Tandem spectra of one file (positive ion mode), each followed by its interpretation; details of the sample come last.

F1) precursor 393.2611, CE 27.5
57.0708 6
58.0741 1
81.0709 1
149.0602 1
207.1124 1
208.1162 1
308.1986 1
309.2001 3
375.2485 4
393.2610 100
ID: No confident match or formula.

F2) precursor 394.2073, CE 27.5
53.0394 6 C4H5+
55.0187 5 C3H3O+
55.0551 8 C4H7+
57.0343 5 C3H5O+
61.0293 6 C2H5O2+
69.0343 37 C4H5O+
69.0676 11
69.0707 43 C5H9+
73.0292 6 C3H5O2+
81.0343 23 C5H5O+
85.0291 100 C4H5O2+
87.0083 47 C3H3O3+
97.0289 33 C5H5O2+
99.0446 15 C5H7O2+
105.0187 77 C3H5O4+
109.0288 23 C6H5O2+
127.0392 73 C6H7O3+
135.0806 4 C9H11O+
145.0496 41 C6H9O4+
159.0290 11 C6H7O5+
189.0401 5 C7H9O6+
231.0499 18
249.0605 8 C9H13O8+
ID: Ion C17H32NO9+, likely [M+NH4]+ of C17H28O9; structure open.
Possible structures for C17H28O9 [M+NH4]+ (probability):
- C=CCCCCCCOC1OC(COC(=O)CC(=O)O)C(O)C(O)C1O (in silico) (0.14)
- none of these (0.86)

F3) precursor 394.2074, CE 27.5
69.0343 43 C4H5O+
69.0707 74 C5H9+
81.0342 30 C5H5O+
81.0705 13 C6H9+
85.0291 100 C4H5O2+
87.0083 39 C3H3O3+
93.0704 11 C7H9+
95.0861 12 C7H11+
97.0289 38 C5H5O2+
99.0446 12 C5H7O2+
105.0187 31 C3H5O4+
105.0708 10 C8H9+
109.0288 29 C6H5O2+
111.0808 22 C7H11O+
111.1173 20 C8H15+
119.0857 11 C9H11+
127.0392 57 C6H7O3+
129.1277 10 C8H17O+
133.1014 10 C10H13+
139.0753 9 C8H11O2+
141.1275 10 C9H17O+
145.0496 22 C6H9O4+
159.0287 12 C6H7O5+
161.1328 15 C12H17+
179.1432 17 C12H19O+
219.1382 9 C14H19O2+
237.1483 9 C14H21O3+
323.1490 15 C17H23O6+
ID: Ion C17H32NO9+, likely [M+NH4]+ of C17H28O9; structure open.
Possible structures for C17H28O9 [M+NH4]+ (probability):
- C=CCCCCCCOC1OC(COC(=O)CC(=O)O)C(O)C(O)C1O (in silico) (0.14)
- none of these (0.86)

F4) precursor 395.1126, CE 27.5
68.9979 9 C3HO2+
95.0497 9 C6H7O+
119.0495 12 C8H7O+
121.0651 5 C8H9O+
123.0443 40 C7H7O2+
139.0027 5
147.0441 77 C9H7O2+
157.0650 9 C11H9O+
165.0548 10 C9H9O3+
171.0439 6 C11H7O2+
185.0599 5 C12H9O2+
189.0546 4 C11H9O3+
203.0701 8 C12H11O3+
213.0547 4 C13H9O3+
231.0652 100 C13H11O4+
232.0687 5
283.0601 19 C16H11O5+
335.0912 5 C20H15O5+
ID: The ion is C22H19O7+.

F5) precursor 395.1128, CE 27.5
68.9979 8 C3HO2+
95.0497 7 C6H7O+
119.0495 7 C8H7O+
123.0444 36 C7H7O2+
147.0442 59 C9H7O2+
157.0650 8 C11H9O+
165.0549 9 C9H9O3+
171.0439 5 C11H7O2+
185.0596 5 C12H9O2+
203.0702 9 C12H11O3+
231.0654 100 C13H11O4+
232.0685 6
283.0602 14 C16H11O5+
335.0912 6 C20H15O5+
ID: The ion is C22H19O7+.

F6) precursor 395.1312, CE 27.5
52.0426 1
185.0422 5 C6H10NaO5+
192.0947 1
217.0477 2 C10H10NaO4+
232.0706 13 C11H13NaO4+•
233.0784 12 C11H14NaO4+
309.2552 1
364.1135 2 C16H21NaO8+•
372.3530 1
395.1313 100 precursor
ID: C17H24O9, seen as [M+Na]+. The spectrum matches Syringin, COc1cc(C=CCO)cc(OC)c1OC1OC(CO)C(O)C(O)C1O (MSI level 2). A positional isomer or stereoisomer could give the same spectrum. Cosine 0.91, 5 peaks.

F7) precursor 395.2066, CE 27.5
67.0551 4 C5H7+
69.0343 10 C4H5O+
85.0291 12 C4H5O2+
95.0498 6 C6H7O+
97.0291 4 C5H5O2+
105.0702 5 C8H9+
107.0859 4 C8H11+
119.0859 6 C9H11+
131.0858 6 C10H11+
145.1014 11 C11H13+
157.1012 6 C12H13+
159.0806 17 C11H11O+
173.0963 5 C12H13O+
182.1094 6
187.1479 4 C14H19+
189.1277 7 C13H17O+
197.1326 14 C15H17+
215.1431 100 C15H19O+
216.1467 7
233.1532 7 C15H21O2+
395.2070 55 precursor
ID: The ion is C21H31O7+.

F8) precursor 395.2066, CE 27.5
69.0344 7 C4H5O+
85.0291 11 C4H5O2+
95.0496 5 C6H7O+
97.0289 4 C5H5O2+
105.0702 5 C8H9+
107.0496 5 C7H7O+
119.0857 6 C9H11+
131.0858 6 C10H11+
145.1013 7 C11H13+
159.0805 12 C11H11O+
182.1094 6
189.1280 6 C13H17O+
197.1328 13 C15H17+
215.1432 100 C15H19O+
216.1469 6
233.1536 8 C15H21O2+
395.2069 56 precursor
ID: The ion is C21H31O7+.

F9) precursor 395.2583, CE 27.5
67.0551 21 C5H7+
69.0344 13 C4H5O+
79.0549 18 C6H7+
81.0705 38 C6H9+
91.0549 36 C7H7+
93.0706 26 C7H9+
95.0497 100 C6H7O+
95.0862 31 C7H11+
97.0654 10 C6H9O+
105.0704 53 C8H9+
107.0859 17 C8H11+
109.0653 14 C7H9O+
117.0702 11 C9H9+
119.0859 42 C9H11+
123.0808 30 C8H11O+
129.0702 11 C10H9+
131.0855 23 C10H11+
133.1013 23 C10H13+
143.0855 21 C11H11+
145.1012 33 C11H13+
151.0756 39 C9H11O2+
157.1014 17 C12H13+
159.1167 16 C12H15+
161.0961 32 C11H13O+
187.1486 13 C14H19+
189.1275 13 C13H17O+
215.1429 17 C15H19O+
395.2580 41 precursor
ID: The ion is C26H35O3+.

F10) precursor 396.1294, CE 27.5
69.0343 11 C4H5O+
81.0343 5 C5H5O+
85.0291 5 C4H5O2+
97.0292 5 C5H5O2+
103.0547 7 C8H7+
118.0655 5 C8H8N+
120.0811 100 C8H10N+
127.0392 10 C6H7O3+
146.0602 24 C9H8NO+
166.0867 5 C9H12NO2+
188.0706 21 C11H10NO2+
206.0813 72 C11H12NO3+
234.0763 10 C12H12NO4+
252.0871 12 C12H14NO5+
332.1133 4 C17H18NO6+
350.1235 8 C17H20NO7+
ID: Ion C18H22NO9+, likely [M+H]+ of C18H21NO9; structure open.

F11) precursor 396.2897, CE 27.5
81.0706 4 C6H9+
91.0548 100 C7H7+
95.0497 5 C6H7O+
95.0861 4 C7H11+
106.0656 12 C7H8N+
108.0813 16 C7H10N+
109.0653 6 C7H9O+
165.1276 25 C11H17O+
298.2161 4 C20H28NO+
396.2902 8 precursor
ID: Ion C26H38NO2+, likely [M+H]+ of C26H37NO2; structure open.

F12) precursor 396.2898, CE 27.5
91.0548 100 C7H7+
95.0497 5 C6H7O+
106.0656 13 C7H8N+
108.0812 19 C7H10N+
109.0651 7 C7H9O+
165.1277 24 C11H17O+
289.2163 4 C19H29O2+
298.2171 5 C20H28NO+
396.2896 11 precursor
ID: The ion is C26H38NO2+.

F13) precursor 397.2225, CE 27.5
55.0551 19 C4H7+
67.0551 36 C5H7+
69.0707 26 C5H9+
71.0499 29 C4H7O+
79.0550 17 C6H7+
81.0706 55 C6H9+
83.0861 17 C6H11+
91.0549 19 C7H7+
93.0704 60 C7H9+
95.0497 43 C6H7O+
95.0862 25 C7H11+
100.1126 16
105.0704 46 C8H9+
107.0859 100 C8H11+
109.1015 57 C8H13+
111.0809 50 C7H11O+
119.0858 39 C9H11+
121.1015 25 C9H13+
125.0963 44 C8H13O+
131.0858 15 C10H11+
133.1015 26 C10H13+
135.1170 44 C10H15+
145.1013 20 C11H13+
147.1170 68 C11H15+
153.1274 39 C10H17O+
189.1639 30 C14H21+
217.1588 30 C15H21O+
235.1695 31 C15H23O2+
ID: The ion is C21H33O7+.

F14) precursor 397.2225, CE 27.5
55.0551 12 C4H7+
61.0293 6 C2H5O2+
69.0343 15 C4H5O+
81.0341 6 C5H5O+
81.0704 10 C6H9+
85.0291 34 C4H5O2+
85.0655 5 C5H9O+
91.0549 5 C7H7+
93.0705 5 C7H9+
95.0861 5 C7H11+
97.0290 14 C5H5O2+
105.0703 11 C8H9+
107.0860 7 C8H11+
109.0289 5 C6H5O2+
119.0861 9 C9H11+
127.0394 8 C6H7O3+
133.1014 14 C10H13+
145.0498 8 C6H9O4+
147.0805 8 C10H11O+
149.0963 12 C10H13O+
161.0961 19 C11H13O+
162.1042 11 C11H14O+•
163.1117 7 C11H15O+
179.1069 19 C11H15O2+
217.1589 100 C15H21O+
218.1619 7
235.1692 6 C15H23O2+
397.2226 21 precursor
ID: The ion is C21H33O7+.

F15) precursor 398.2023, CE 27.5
57.0343 26 C3H5O+
61.0291 8 C2H5O2+
69.0344 73 C4H5O+
69.0708 38 C5H9+
70.0659 18
73.0294 20 C3H5O2+
85.0291 95 C4H5O2+
86.0970 12
87.0447 56 C4H7O2+
91.0551 8 C7H7+
97.0290 77 C5H5O2+
97.1015 23 C7H13+
101.0238 9 C4H5O3+
109.0289 12 C6H5O2+
111.0807 19 C7H11O+
115.0393 96 C5H7O3+
120.0810 22
121.0655 11 C8H9O+
121.0839 11
127.0390 26 C6H7O3+
133.0497 100 C5H9O4+
141.0545 9 C7H9O3+
145.0496 40 C6H9O4+
146.0601 11
150.0767 9 C5H12NO4+
163.0600 24 C6H11O5+
184.0735 10 C9H12O4+•
ID: The ion is C16H32NO10+.

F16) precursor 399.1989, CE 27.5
185.0422 19 C6H10NaO5+
237.1461 100 C12H22NaO3+
238.1496 6
399.2000 79 precursor
ID: Ion C18H32NaO8+, likely [M+Na]+ of C18H32O8; structure open. Class: Fatty Acyls.

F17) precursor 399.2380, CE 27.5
55.0551 19 C4H7+
67.0551 34 C5H7+
69.0344 39 C4H5O+
71.0500 34 C4H7O+
79.0549 41 C6H7+
81.0341 21 C5H5O+
81.0706 100 C6H9+
85.0291 62 C4H5O2+
91.0547 24 C7H7+
93.0705 46 C7H9+
95.0859 35 C7H11+
97.0289 29 C5H5O2+
99.0810 45 C6H11O+
105.0704 56 C8H9+
107.0861 31 C8H11+
109.1016 56 C8H13+
119.0859 31 C9H11+
121.1018 45 C9H13+
127.0753 31 C7H11O2+
131.0856 26 C10H11+
133.1012 95 C10H13+
137.0963 19 C9H13O+
145.1015 31 C11H13+
147.1167 27 C11H15+
151.1119 22 C10H15O+
159.1170 23 C12H15+
201.1634 32 C15H21+
219.1744 35 C15H23O+
ID: The ion is C21H35O7+.

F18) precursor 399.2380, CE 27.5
55.0551 33 C4H7+
67.0551 31 C5H7+
69.0344 23 C4H5O+
79.0551 23 C6H7+
81.0706 100 C6H9+
85.0290 44 C4H5O2+
91.0549 25 C7H7+
93.0705 35 C7H9+
95.0861 35 C7H11+
97.0291 27 C5H5O2+
99.0810 37 C6H11O+
105.0704 70 C8H9+
107.0860 46 C8H11+
109.1017 68 C8H13+
119.0859 23 C9H11+
121.1015 30 C9H13+
125.0965 28 C8H13O+
127.0756 55 C7H11O2+
133.1011 43 C10H13+
136.0617 19
137.0965 30 C9H13O+
143.1069 22 C8H15O2+
145.1016 20 C11H13+
147.1170 61 C11H15+
159.1167 18 C12H15+
219.1750 67 C15H23O+
237.1850 34 C15H25O2+
250.0945 24
ID: The ion is C21H35O7+.

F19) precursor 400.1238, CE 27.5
69.0343 4 C4H5O+
85.0290 10 C4H5O2+
86.0607 16 C4H8NO+
97.0289 4 C5H5O2+
126.0374 19
132.0445 12 C8H6NO+
132.0655 6 C5H10NO3+
160.0394 14 C9H6NO2+
164.0342 9 C8H6NO3+
178.0499 100 C9H8NO3+
206.0449 20 C10H8NO4+
238.0710 23 C11H12NO5+
245.1133 14
ID: The ion is C17H22NO10+.

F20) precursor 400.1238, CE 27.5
69.0343 5 C4H5O+
85.0290 12 C4H5O2+
132.0445 10 C8H6NO+
160.0394 15 C9H6NO2+
164.0342 14 C8H6NO3+
178.0499 100 C9H8NO3+
206.0450 20 C10H8NO4+
220.0607 5 C11H10NO4+
238.0709 32 C11H12NO5+
ID: The ion is C17H22NO10+.

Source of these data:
Organism listed for the study: Persicaria chinensis
Acquired on: Q Exactive
Title: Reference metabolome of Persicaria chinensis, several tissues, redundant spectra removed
